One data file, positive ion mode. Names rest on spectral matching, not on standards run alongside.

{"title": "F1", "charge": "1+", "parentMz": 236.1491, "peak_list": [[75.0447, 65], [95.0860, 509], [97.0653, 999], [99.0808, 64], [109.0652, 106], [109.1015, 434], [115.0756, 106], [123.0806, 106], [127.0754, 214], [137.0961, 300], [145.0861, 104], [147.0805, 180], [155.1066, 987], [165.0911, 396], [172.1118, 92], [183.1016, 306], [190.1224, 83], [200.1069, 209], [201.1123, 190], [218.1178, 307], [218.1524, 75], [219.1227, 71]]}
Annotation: Likely formula C10H18O5 ([M+NH4]+, ion C10H22NO5+). tR 2.3 min.
Peaks:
  75.0447 C3H7O2+ (loss of C7H15NO3)
  95.0860 C7H11+ (loss of C3H11NO5)
  97.0653 C6H9O+ (loss of C4H13NO4)
  99.0808 C6H11O+ (loss of C4H11NO4)
  109.0652 C7H9O+ (loss of C3H13NO4)
  109.1015 C8H13+ (loss of C2H9NO5)
  115.0756 C6H11O2+ (loss of C4H11NO3)
  127.0754 C7H11O2+ (loss of C3H11NO3)
  145.0861 C7H13O3+ (loss of C3H9NO2)
  147.0805 C10H11O+ (loss of H11NO4)
  155.1066 C9H15O2+ (loss of CH7NO3)
  165.0911 C10H13O2+ (loss of H9NO3)
  183.1016 C10H15O3+ (loss of 2 H2O + NH3)
  201.1123 C10H17O4+ (loss of H2O + NH3)

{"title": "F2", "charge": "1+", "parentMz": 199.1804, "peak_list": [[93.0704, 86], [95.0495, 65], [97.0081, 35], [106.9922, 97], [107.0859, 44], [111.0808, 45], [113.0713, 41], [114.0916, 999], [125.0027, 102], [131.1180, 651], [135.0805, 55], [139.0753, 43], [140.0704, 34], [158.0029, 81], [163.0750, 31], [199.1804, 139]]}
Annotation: Likely formula C11H22N2O ([M+H]+, ion C11H23N2O+). tR 2.3 min.
Peaks:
  93.0704 C7H9+ (loss of C4H14N2O)
  95.0495 C6H7O+ (loss of C5H16N2)
  107.0859 C8H11+ (loss of C3H12N2O)
  111.0808 C7H11O+ (loss of C4H12N2)
  113.0713 C5H9N2O+ (loss of C6H14)
  114.0916 C6H12NO+ (loss of C5H11N)
  131.1180 C6H15N2O+ (loss of C5H8)
  199.1804 C11H23N2O+ precursor
Structure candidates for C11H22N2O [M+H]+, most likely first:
  CC(=O)NCCCCNC1CCCC1, p=16%
  something else, p=84%

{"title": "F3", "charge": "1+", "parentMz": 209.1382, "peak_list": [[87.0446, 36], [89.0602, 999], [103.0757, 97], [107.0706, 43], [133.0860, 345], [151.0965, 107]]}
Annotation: Likely formula C9H20O5 ([M+H]+, ion C9H21O5+). Class: Organooxygen compounds. tR 2.4 min.
Peaks:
  89.0602 C4H9O2+ (loss of C5H12O3)
  103.0757 C5H11O2+ (loss of C4H10O3)
  107.0706 C4H11O3+ (loss of C5H10O2)
  133.0860 C6H13O3+ (loss of C3H8O2)
  151.0965 C6H15O4+ (loss of C3H6O)
Structure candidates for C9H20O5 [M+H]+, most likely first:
  2-[2-[2-(2-hydroxyethoxy)ethoxy]ethoxy]propan-1-ol, CC(CO)OCCOCCOCCO (in silico), p=16%
  COCCOCCOCCOCCO, p=6%
  something else, p=78%

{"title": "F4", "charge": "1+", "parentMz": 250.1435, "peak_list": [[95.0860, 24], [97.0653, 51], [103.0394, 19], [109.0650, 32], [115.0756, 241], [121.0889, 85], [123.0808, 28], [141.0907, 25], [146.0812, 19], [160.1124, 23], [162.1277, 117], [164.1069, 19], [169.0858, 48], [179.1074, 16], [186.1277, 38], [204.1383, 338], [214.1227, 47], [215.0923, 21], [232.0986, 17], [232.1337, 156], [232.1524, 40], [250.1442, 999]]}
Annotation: Composition C14H20NO3+; not identified further. tR 2.5 min.
Peaks:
  95.0860 C7H11+ (loss of C7H9NO3)
  97.0653 C6H9O+ (loss of C8H11NO2)
  103.0394 C4H7O3+ (loss of C10H13N)
  109.0650 C7H9O+ (loss of C7H11NO2)
  115.0756 C6H11O2+ (loss of C8H9NO)
  141.0907 C8H13O2+ (loss of C6H7NO)
  146.0812 C6H12NO3+ (loss of C8H8)
  160.1124 C11H14N+ (loss of C3H6O3)
  162.1277 C11H16N+ (loss of C3H4O3)
  164.1069 C10H14NO+ (loss of C4H6O2)
  169.0858 C9H13O3+ (loss of C5H7N)
  179.1074 C11H15O2+ (loss of C3H5NO)
  186.1277 C13H16N+ (loss of CH2O2 + H2O)
  204.1383 C13H18NO+ (loss of CH2O2)
  214.1227 C14H16NO+ (loss of 2 H2O)
  232.1337 C14H18NO2+ (loss of H2O)
  250.1442 C14H20NO3+ precursor

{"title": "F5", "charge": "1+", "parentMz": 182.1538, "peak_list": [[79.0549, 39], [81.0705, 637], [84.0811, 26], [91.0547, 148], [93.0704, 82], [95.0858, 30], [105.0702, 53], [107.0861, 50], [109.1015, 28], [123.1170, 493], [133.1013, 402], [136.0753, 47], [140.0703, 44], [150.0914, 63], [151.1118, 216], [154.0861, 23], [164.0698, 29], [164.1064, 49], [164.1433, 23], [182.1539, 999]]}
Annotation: Composition C11H20NO+; not identified further. tR 2.5 min.
Peaks:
  79.0549 C6H7+ (loss of C5H13NO)
  81.0705 C6H9+ (loss of C5H11NO)
  84.0811 C5H10N+ (loss of C6H10O)
  91.0547 C7H7+ (loss of C4H13NO)
  93.0704 C7H9+ (loss of C4H11NO)
  95.0858 C7H11+ (loss of C4H9NO)
  105.0702 C8H9+ (loss of C3H11NO)
  107.0861 C8H11+ (loss of C3H9NO)
  109.1015 C8H13+ (loss of C3H7NO)
  123.1170 C9H15+ (loss of C2H5NO)
  133.1013 C10H13+ (loss of CH7NO)
  151.1118 C10H15O+ (loss of CH5N)
  182.1539 C11H20NO+ precursor

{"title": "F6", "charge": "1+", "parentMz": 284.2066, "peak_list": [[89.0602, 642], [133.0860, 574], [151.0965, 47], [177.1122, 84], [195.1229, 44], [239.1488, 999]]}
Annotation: Likely formula C12H26O6 ([M+NH4]+, ion C12H30NO6+). tR 2.5 min.
Peaks:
  89.0602 C4H9O2+ (loss of C8H21NO4)
  133.0860 C6H13O3+ (loss of C6H17NO3)
  151.0965 C6H15O4+ (loss of C6H15NO2)
  195.1229 C8H19O5+ (loss of C4H11NO)
  239.1488 C10H23O6+ (loss of C2H7N)
Structure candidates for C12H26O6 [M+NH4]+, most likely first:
  3,6,9,12,15-Pentaoxaheptadecan-1-ol, CCOCCOCCOCCOCCOCCO, p=50%
  something else, p=50%

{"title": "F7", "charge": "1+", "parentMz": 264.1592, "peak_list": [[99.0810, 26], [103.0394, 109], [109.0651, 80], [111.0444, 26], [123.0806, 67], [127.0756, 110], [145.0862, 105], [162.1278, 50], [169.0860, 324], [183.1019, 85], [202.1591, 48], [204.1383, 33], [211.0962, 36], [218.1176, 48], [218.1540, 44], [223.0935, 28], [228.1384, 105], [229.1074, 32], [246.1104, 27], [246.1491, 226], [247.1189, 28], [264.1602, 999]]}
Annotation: Composition C15H22NO3+; not identified further. tR 2.5 min.
Peaks:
  99.0810 C6H11O+ (loss of C9H11NO2)
  103.0394 C4H7O3+ (loss of C11H15N)
  109.0651 C7H9O+ (loss of C8H13NO2)
  111.0444 C6H7O2+ (loss of C9H15NO)
  127.0756 C7H11O2+ (loss of C8H11NO)
  145.0862 C7H13O3+ (loss of C8H9N)
  162.1278 C11H16N+ (loss of C4H6O3)
  169.0860 C9H13O3+ (loss of C6H9N)
  183.1019 C10H15O3+ (loss of C5H7N)
  202.1591 C14H20N+ (loss of CH2O3)
  204.1383 C13H18NO+ (loss of C2H4O2)
  218.1176 C13H16NO2+ (loss of C2H6O)
  218.1540 C14H20NO+ (loss of CH2O2)
  228.1384 C15H18NO+ (loss of 2 H2O)
  246.1491 C15H20NO2+ (loss of H2O)
  264.1602 C15H22NO3+ precursor

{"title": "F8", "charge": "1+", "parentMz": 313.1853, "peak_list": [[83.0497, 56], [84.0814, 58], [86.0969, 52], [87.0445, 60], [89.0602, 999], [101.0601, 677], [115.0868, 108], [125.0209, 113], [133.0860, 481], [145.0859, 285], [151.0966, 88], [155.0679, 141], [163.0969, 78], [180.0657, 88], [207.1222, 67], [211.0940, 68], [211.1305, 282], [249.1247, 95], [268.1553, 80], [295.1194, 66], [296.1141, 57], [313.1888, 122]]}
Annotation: Likely formula C13H28O8 ([M+H]+, ion C13H29O8+). tR 2.6 min.
Peaks:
  83.0497 C5H7O+
  87.0445 C4H7O2+
  89.0602 C4H9O2+
  101.0601 C5H9O2+
  133.0860 C6H13O3+ (loss of C7H16O5)
  145.0859 C7H13O3+ (loss of C6H16O5)
  151.0966 C6H15O4+ (loss of C7H14O4)
  163.0969 C7H15O4+ (loss of C6H14O4)
  207.1222 C9H19O5+ (loss of C4H10O3)
  313.1888 C13H29O8+ precursor

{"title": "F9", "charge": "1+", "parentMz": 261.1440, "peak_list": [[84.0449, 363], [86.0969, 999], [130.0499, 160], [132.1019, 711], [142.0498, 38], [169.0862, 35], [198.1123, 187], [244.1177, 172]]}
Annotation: C11H20N2O5, seen as [M+H]+. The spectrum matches gamma-Glutamylleucine, CC(C)CC(NC(=O)CCC(N)C(=O)O)C(=O)O (MSI level 2). No standard was run, so an isomer is possible. tR 2.6 min.
Peaks:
  84.0449 C4H6NO+ (loss of C7H15NO4)
  86.0969 C5H12N+ (loss of C6H9NO5)
  130.0499 C5H8NO3+ (loss of C6H13NO2)
  132.1019 C6H14NO2+ (loss of C5H7NO3)
  142.0498 C6H8NO3+ (loss of C5H13NO2)
  169.0862 C9H13O3+ (loss of C2H8N2O2)
  198.1123 C10H16NO3+ (loss of CH5NO2)
  244.1177 C11H18NO5+ (loss of NH3)

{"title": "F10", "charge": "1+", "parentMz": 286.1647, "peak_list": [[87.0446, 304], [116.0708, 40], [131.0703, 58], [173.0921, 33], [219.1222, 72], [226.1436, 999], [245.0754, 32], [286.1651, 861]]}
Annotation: Tentative composition C14H24NO5+. tR 2.6 min.
Peaks:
  87.0446 C4H7O2+ (loss of C10H17NO3)
  116.0708 C5H10NO2+ (loss of C9H14O3)
  131.0703 C6H11O3+ (loss of C8H13NO2)
  219.1222 C10H19O5+ (loss of C4H5N)
  226.1436 C12H20NO3+ (loss of C2H4O2)
  286.1651 C14H24NO5+ precursor

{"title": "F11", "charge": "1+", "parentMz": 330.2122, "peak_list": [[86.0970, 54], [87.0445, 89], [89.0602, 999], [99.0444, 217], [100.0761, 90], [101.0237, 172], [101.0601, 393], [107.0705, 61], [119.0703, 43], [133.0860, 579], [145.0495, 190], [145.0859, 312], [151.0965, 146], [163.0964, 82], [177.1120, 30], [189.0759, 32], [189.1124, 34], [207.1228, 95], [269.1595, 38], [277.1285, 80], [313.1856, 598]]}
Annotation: Likely formula C13H28O8 ([M+NH4]+, ion C13H32NO8+). Class: Glycerolipids. tR 2.6 min.
Peaks:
  87.0445 C4H7O2+
  89.0602 C4H9O2+
  99.0444 C5H7O2+
  101.0237 C4H5O3+
  101.0601 C5H9O2+
  107.0705 C4H11O3+
  119.0703 C5H11O3+
  133.0860 C6H13O3+ (loss of C7H19NO5)
  145.0495 C6H9O4+ (loss of C7H23NO4)
  145.0859 C7H13O3+ (loss of C6H19NO5)
  151.0965 C6H15O4+ (loss of C7H17NO4)
  163.0964 C7H15O4+ (loss of C6H17NO4)
  313.1856 C13H29O8+ (loss of NH3)
Structure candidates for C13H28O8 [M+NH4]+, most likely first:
  OCCOCCOCCOCC(O)COCCOCCO (in silico), p=7%
  OCCOCCOCCOCCOCC(O)COCCO (in silico), p=4%
  pentaerythritol ethoxylate (3/4 EO/OH), OCCOCC(COCCO)(COCCO)COCCO, p=3%
  something else, p=86%

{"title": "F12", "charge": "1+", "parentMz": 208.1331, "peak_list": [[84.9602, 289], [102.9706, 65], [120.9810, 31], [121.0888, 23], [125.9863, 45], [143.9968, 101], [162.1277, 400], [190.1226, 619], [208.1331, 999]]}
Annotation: Composition C12H18NO2+; not identified further. Class: Pyridines and derivatives. tR 2.7 min.
Peaks:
  162.1277 C11H16N+ (loss of CH2O2)
  190.1226 C12H16NO+ (loss of H2O)
  208.1331 C12H18NO2+ precursor

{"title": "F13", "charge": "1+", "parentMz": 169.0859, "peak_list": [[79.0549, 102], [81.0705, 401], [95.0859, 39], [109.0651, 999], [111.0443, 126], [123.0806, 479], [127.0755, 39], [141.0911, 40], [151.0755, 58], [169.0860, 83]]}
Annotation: Composition C9H13O3+; not identified further. tR 2.7 min.
Peaks:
  79.0549 C6H7+ (loss of C3H6O3)
  81.0705 C6H9+ (loss of C3H4O3)
  109.0651 C7H9O+ (loss of C2H4O2)
  111.0443 C6H7O2+ (loss of C3H6O)
  151.0755 C9H11O2+ (loss of H2O)
  169.0860 C9H13O3+ precursor

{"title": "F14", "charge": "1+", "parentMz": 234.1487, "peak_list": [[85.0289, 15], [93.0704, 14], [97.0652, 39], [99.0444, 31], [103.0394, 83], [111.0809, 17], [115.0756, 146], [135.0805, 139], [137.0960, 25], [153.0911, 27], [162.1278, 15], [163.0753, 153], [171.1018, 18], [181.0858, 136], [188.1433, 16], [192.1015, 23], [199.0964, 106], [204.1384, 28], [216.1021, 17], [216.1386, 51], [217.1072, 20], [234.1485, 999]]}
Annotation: Composition C14H20NO2+; not identified further. tR 2.7 min.
Peaks:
  85.0289 C4H5O2+ (loss of C10H15N)
  93.0704 C7H9+ (loss of C7H11NO2)
  97.0652 C6H9O+ (loss of C8H11NO)
  99.0444 C5H7O2+ (loss of C9H13N)
  111.0809 C7H11O+ (loss of C7H9NO)
  115.0756 C6H11O2+ (loss of C8H9N)
  135.0805 C9H11O+ (loss of C5H9NO)
  153.0911 C9H13O2+ (loss of C5H7N)
  162.1278 C11H16N+ (loss of C3H4O2)
  163.0753 C10H11O2+ (loss of C4H9N)
  188.1433 C13H18N+ (loss of CH2O2)
  192.1015 C11H14NO2+ (loss of C3H6)
  204.1384 C13H18NO+ (loss of CH2O)
  216.1386 C14H18NO+ (loss of H2O)
  234.1485 C14H20NO2+ precursor

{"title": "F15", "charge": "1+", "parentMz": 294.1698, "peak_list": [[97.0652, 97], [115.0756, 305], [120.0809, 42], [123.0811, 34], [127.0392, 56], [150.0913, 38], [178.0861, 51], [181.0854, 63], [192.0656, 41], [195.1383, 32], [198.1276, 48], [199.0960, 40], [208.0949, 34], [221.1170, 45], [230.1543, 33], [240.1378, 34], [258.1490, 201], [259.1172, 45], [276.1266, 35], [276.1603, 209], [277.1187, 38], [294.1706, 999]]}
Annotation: Composition C16H24NO4+; not identified further. tR 2.7 min.
Peaks:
  97.0652 C6H9O+ (loss of C10H15NO3)
  115.0756 C6H11O2+ (loss of C10H13NO2)
  120.0809 C8H10N+ (loss of C8H14O4)
  127.0392 C6H7O3+ (loss of C10H17NO)
  150.0913 C9H12NO+ (loss of C7H12O3)
  178.0861 C10H12NO2+ (loss of C6H12O2)
  181.0854 C10H13O3+ (loss of C6H11NO)
  192.0656 C10H10NO3+ (loss of C6H14O)
  195.1383 C12H19O2+ (loss of C4H5NO2)
  198.1276 C14H16N+ (loss of C2H8O4)
  199.0960 C10H15O4+ (loss of C6H9N)
  221.1170 C13H17O3+ (loss of C3H7NO)
  230.1543 C15H20NO+ (loss of CH2O2 + H2O)
  240.1378 C16H18NO+ (loss of 3 H2O)
  258.1490 C16H20NO2+ (loss of 2 H2O)
  276.1603 C16H22NO3+ (loss of H2O)
  294.1706 C16H24NO4+ precursor

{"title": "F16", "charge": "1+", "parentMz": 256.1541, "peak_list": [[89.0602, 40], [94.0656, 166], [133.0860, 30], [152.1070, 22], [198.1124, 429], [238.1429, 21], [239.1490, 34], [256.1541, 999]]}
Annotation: Composition C13H22NO4+; not identified further. tR 2.8 min.
Peaks:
  89.0602 C4H9O2+ (loss of C9H13NO2)
  94.0656 C6H8N+ (loss of C7H14O4)
  133.0860 C6H13O3+ (loss of C7H9NO)
  152.1070 C9H14NO+ (loss of C4H8O3)
  198.1124 C10H16NO3+ (loss of C3H6O)
  256.1541 C13H22NO4+ precursor

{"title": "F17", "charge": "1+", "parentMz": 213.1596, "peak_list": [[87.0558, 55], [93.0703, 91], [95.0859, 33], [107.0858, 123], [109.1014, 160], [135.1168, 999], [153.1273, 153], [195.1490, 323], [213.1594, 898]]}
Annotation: Composition C11H21N2O2+; not identified further. tR 2.8 min.
Peaks:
  87.0558 C3H7N2O+ (loss of C8H14O)
  93.0703 C7H9+ (loss of C4H12N2O2)
  107.0858 C8H11+ (loss of C3H10N2O2)
  109.1014 C8H13+ (loss of C3H8N2O2)
  135.1168 C10H15+ (loss of CH6N2O2)
  153.1273 C10H17O+ (loss of CH4N2O)
  195.1490 C11H19N2O+ (loss of H2O)
  213.1594 C11H21N2O2+ precursor

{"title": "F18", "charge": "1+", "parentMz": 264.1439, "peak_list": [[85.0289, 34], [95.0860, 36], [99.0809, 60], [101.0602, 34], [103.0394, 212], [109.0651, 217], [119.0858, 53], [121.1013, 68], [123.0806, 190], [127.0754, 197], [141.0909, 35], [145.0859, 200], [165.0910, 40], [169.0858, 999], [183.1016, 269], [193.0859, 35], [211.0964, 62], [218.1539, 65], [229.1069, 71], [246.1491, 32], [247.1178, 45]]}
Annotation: Composition C11H22NO6+; not identified further. tR 2.8 min.
Peaks:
  99.0809 C6H11O+ (loss of C5H11NO5)
  103.0394 C4H7O3+ (loss of C7H15NO3)
  109.0651 C7H9O+ (loss of C4H13NO5)
  119.0858 C9H11+ (loss of C2H11NO6)
  127.0754 C7H11O2+ (loss of C4H11NO4)
  145.0859 C7H13O3+ (loss of C4H9NO3)
  165.0910 C10H13O2+ (loss of CH9NO4)
  169.0858 C9H13O3+ (loss of C2H9NO3)
  183.1016 C10H15O3+ (loss of CH7NO3)
  211.0964 C11H15O4+ (loss of 2 H2O + NH3)
  229.1069 C11H17O5+ (loss of H2O + NH3)
  247.1178 C11H19O6+ (loss of NH3)

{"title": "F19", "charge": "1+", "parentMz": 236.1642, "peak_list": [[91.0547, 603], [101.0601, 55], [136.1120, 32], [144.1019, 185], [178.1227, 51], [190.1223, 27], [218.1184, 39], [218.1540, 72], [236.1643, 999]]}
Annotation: Likely formula C14H21NO2 ([M+H]+, ion C14H22NO2+). tR 2.9 min.
Peaks:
  91.0547 C7H7+ (loss of C7H15NO2)
  101.0601 C5H9O2+ (loss of C9H13N)
  136.1120 C9H14N+ (loss of C5H8O2)
  144.1019 C7H14NO2+ (loss of C7H8)
  178.1227 C11H16NO+ (loss of C3H6O)
  190.1223 C12H16NO+ (loss of C2H6O)
  218.1540 C14H20NO+ (loss of H2O)
  236.1643 C14H22NO2+ precursor
Structure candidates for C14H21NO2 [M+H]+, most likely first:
  5-(1-phenylpropan-2-ylamino)pentanoic acid, CC(Cc1ccccc1)NCCCCC(=O)O, p=18%
  3-methyl-2-(1-phenylpropan-2-ylamino)butanoic acid, CC(Cc1ccccc1)NC(C(=O)O)C(C)C, p=4%
  something else, p=78%

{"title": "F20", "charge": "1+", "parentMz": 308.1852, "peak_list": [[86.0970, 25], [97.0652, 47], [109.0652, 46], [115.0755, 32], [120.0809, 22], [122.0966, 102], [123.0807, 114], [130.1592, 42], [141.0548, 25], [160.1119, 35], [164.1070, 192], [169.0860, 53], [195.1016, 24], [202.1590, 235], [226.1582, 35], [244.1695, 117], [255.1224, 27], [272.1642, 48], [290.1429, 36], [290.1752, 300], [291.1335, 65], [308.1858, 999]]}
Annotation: Likely formula C17H25NO4 ([M+H]+, ion C17H26NO4+). tR 2.9 min.
Peaks:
  86.0970 C5H12N+
  97.0652 C6H9O+
  109.0652 C7H9O+ (loss of C10H17NO3)
  115.0755 C6H11O2+ (loss of C11H15NO2)
  120.0809 C8H10N+ (loss of C9H16O4)
  122.0966 C8H12N+ (loss of C9H14O4)
  130.1592 C8H20N+ (loss of C9H6O4)
  141.0548 C7H9O3+ (loss of C10H17NO)
  160.1119 C11H14N+ (loss of C6H12O4)
  164.1070 C10H14NO+ (loss of C7H12O3)
  169.0860 C9H13O3+ (loss of C8H13NO)
  195.1016 C11H15O3+ (loss of C6H11NO)
  202.1590 C14H20N+ (loss of C3H6O4)
  244.1695 C16H22NO+ (loss of CH2O2 + H2O)
  272.1642 C17H22NO2+ (loss of 2 H2O)
  290.1752 C17H24NO3+ (loss of H2O)
  308.1858 C17H26NO4+ precursor

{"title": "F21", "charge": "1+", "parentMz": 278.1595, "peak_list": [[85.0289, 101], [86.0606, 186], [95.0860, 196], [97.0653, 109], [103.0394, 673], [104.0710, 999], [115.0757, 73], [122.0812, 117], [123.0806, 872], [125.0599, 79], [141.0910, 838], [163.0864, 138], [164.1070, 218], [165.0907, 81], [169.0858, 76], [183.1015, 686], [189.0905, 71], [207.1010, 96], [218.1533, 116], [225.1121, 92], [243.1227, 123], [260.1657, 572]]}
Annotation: Composition C12H24NO6+; not identified further. tR 2.9 min.
Peaks:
  85.0289 C4H5O2+ (loss of C8H19NO4)
  86.0606 C4H8NO+ (loss of C8H16O5)
  95.0860 C7H11+ (loss of C5H13NO6)
  97.0653 C6H9O+ (loss of C6H15NO5)
  103.0394 C4H7O3+ (loss of C8H17NO3)
  104.0710 C4H10NO2+ (loss of C8H14O4)
  115.0757 C6H11O2+ (loss of C6H13NO4)
  122.0812 C4H12NO3+ (loss of C8H12O3)
  125.0599 C7H9O2+ (loss of C5H15NO4)
  141.0910 C8H13O2+ (loss of C4H11NO4)
  164.1070 C10H14NO+ (loss of C2H10O5)
  165.0907 C10H13O2+ (loss of C2H11NO4)
  169.0858 C9H13O3+ (loss of C3H11NO3)
  183.1015 C10H15O3+ (loss of C2H9NO3)
  189.0905 C12H13O2+ (loss of H11NO4)
  207.1010 C12H15O3+ (loss of H9NO3)
  225.1121 C12H17O4+ (loss of 2 H2O + NH3)
  243.1227 C12H19O5+ (loss of H2O + NH3)

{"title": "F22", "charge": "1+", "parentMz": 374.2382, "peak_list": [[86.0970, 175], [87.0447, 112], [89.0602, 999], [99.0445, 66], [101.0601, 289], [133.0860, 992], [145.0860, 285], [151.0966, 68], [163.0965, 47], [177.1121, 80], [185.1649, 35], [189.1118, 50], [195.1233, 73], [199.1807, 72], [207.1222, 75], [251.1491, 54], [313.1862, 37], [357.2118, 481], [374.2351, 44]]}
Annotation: Likely formula C15H32O9 ([M+NH4]+, ion C15H36NO9+). tR 3.1 min.
Peaks:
  87.0447 C4H7O2+
  89.0602 C4H9O2+
  99.0445 C5H7O2+
  101.0601 C5H9O2+
  133.0860 C6H13O3+
  145.0860 C7H13O3+
  151.0966 C6H15O4+
  163.0965 C7H15O4+
  177.1121 C8H17O4+ (loss of C7H19NO5)
  189.1118 C9H17O4+ (loss of C6H19NO5)
  195.1233 C8H19O5+ (loss of C7H17NO4)
  357.2118 C15H33O9+ (loss of NH3)
  374.2351 C15H36NO9+ precursor
Structure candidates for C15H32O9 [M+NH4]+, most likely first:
  1,3-bis[2-[2-(2-hydroxyethoxy)ethoxy]ethoxy]propan-2-ol, OCCOCCOCCOCC(O)COCCOCCOCCO, p=10%
  OCCOCCOCCOCCOCC(O)COCCOCCO (in silico), p=5%
  something else, p=85%

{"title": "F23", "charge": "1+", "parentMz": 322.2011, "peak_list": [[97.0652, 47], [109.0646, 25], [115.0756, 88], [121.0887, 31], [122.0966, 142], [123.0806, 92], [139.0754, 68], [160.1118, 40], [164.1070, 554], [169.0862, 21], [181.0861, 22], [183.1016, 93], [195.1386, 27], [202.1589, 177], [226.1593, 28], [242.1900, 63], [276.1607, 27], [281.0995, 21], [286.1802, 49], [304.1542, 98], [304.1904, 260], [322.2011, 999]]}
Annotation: Likely formula C18H27NO4 ([M+H]+, ion C18H28NO4+). tR 3.1 min.
Peaks:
  97.0652 C6H9O+
  109.0646 C7H9O+
  115.0756 C6H11O2+
  122.0966 C8H12N+
  139.0754 C8H11O2+ (loss of C10H17NO2)
  160.1118 C11H14N+ (loss of C7H14O4)
  164.1070 C10H14NO+ (loss of C8H14O3)
  183.1016 C10H15O3+ (loss of C8H13NO)
  195.1386 C12H19O2+ (loss of C6H9NO2)
  202.1589 C14H20N+ (loss of C4H8O4)
  226.1593 C16H20N+ (loss of C2H8O4)
  242.1900 C17H24N+ (loss of CH4O4)
  276.1607 C16H22NO3+ (loss of C2H6O)
  286.1802 C18H24NO2+ (loss of 2 H2O)
  304.1904 C18H26NO3+ (loss of H2O)
  322.2011 C18H28NO4+ precursor

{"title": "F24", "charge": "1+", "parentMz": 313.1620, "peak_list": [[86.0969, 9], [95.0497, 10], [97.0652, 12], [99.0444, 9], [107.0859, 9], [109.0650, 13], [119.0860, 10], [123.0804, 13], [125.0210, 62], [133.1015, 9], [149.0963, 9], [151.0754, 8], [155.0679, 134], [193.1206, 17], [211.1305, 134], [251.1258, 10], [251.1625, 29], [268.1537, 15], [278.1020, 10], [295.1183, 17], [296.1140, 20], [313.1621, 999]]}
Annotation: Likely formula C14H26O6 ([M+Na]+, ion C14H26NaO6+). tR 3.1 min.
Peaks:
  95.0497 C6H7O+
  97.0652 C6H9O+
  99.0444 C5H7O2+
  107.0859 C8H11+
  109.0650 C7H9O+
  119.0860 C9H11+ (loss of C5H15NaO6)
  125.0210 C4H6NaO3+ (loss of C10H20O3)
  133.1015 C10H13+ (loss of C4H13NaO6)
  149.0963 C10H13O+ (loss of C4H13NaO5)
  151.0754 C9H11O2+ (loss of C5H15NaO4)
  155.0679 C6H12NaO3+ (loss of C8H14O3)
  193.1206 C10H18NaO2+ (loss of C4H8O4)
  211.1305 C10H20NaO3+ (loss of C4H6O3)
  251.1258 C12H20NaO4+ (loss of C2H6O2)
  251.1625 C13H24NaO3+ (loss of CH2O3)
  313.1621 C14H26NaO6+ precursor

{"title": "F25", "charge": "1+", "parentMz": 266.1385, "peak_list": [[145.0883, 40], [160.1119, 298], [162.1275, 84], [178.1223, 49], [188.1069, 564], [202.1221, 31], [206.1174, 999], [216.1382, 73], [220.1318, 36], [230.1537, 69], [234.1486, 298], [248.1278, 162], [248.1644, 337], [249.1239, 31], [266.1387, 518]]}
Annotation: Composition C14H20NO4+; not identified further. tR 3.1 min.
Peaks:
  160.1119 C11H14N+ (loss of C3H6O4)
  162.1275 C11H16N+ (loss of C3H4O4)
  178.1223 C11H16NO+ (loss of C3H4O3)
  188.1069 C12H14NO+ (loss of C2H6O3)
  206.1174 C12H16NO2+ (loss of C2H4O2)
  248.1278 C14H18NO3+ (loss of H2O)
  266.1387 C14H20NO4+ precursor

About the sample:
Source given for the study: environmental samples
Acquired on: Q Exactive
Preparation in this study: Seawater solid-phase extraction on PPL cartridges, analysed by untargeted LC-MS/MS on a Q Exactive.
Extract: PPL solid-phase extraction
Material: coastal sea water DOM
Title: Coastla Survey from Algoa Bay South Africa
